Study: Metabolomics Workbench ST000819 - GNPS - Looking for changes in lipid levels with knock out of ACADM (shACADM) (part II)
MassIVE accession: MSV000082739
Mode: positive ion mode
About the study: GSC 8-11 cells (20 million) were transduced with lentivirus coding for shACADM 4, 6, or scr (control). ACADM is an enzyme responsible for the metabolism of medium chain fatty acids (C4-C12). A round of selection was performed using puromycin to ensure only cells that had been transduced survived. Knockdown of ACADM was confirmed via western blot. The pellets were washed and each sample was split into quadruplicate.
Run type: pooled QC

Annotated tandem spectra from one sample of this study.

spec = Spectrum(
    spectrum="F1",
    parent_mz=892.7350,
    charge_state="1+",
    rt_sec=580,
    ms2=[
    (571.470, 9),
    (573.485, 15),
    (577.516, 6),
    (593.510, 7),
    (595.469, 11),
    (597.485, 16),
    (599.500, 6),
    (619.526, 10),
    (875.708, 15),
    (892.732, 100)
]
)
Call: Lipid: TG 54:8 (C57H94O6, [M+NH4]+).
Peak formulas, by exact mass: m/z 892.732 C57H98NO6+ precursor | m/z 875.708 C57H95O6+ (NH3 lost) | m/z 619.526 C39H71O5+ | m/z 599.500 C39H67O4+ | m/z 597.485 C39H65O4+ | m/z 595.469 C39H63O4+ | m/z 577.516 C37H69O4+ | m/z 573.485 C37H65O4+ | m/z 571.470 C37H63O4+

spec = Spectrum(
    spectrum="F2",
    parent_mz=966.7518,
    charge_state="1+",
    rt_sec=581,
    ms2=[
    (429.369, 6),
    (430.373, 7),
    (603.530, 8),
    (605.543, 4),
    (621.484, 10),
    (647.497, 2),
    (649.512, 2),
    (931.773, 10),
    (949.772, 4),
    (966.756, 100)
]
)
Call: Level 4: C63H100NO6+.
Peak formulas, by exact mass: m/z 966.756 C63H100NO6+ precursor | m/z 621.484 C41H65O4+ | m/z 605.543 C38H71NO4+•

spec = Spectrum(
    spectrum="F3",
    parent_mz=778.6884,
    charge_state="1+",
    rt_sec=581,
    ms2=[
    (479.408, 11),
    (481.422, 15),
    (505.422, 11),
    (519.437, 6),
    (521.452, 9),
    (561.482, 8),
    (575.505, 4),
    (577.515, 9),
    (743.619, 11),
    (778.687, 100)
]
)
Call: Level 3: TG 45:2 | C48H88O6 | [M+NH4]+. Sum composition; the individual chains are not resolved.
Peak formulas, by exact mass: m/z 778.687 C48H92NO6+ precursor | m/z 577.515 C37H69O4+ | m/z 575.505 C37H67O4+ | m/z 519.437 C33H59O4+ | m/z 505.422 C32H57O4+ | m/z 481.422 C30H57O4+ | m/z 479.408 C30H55O4+
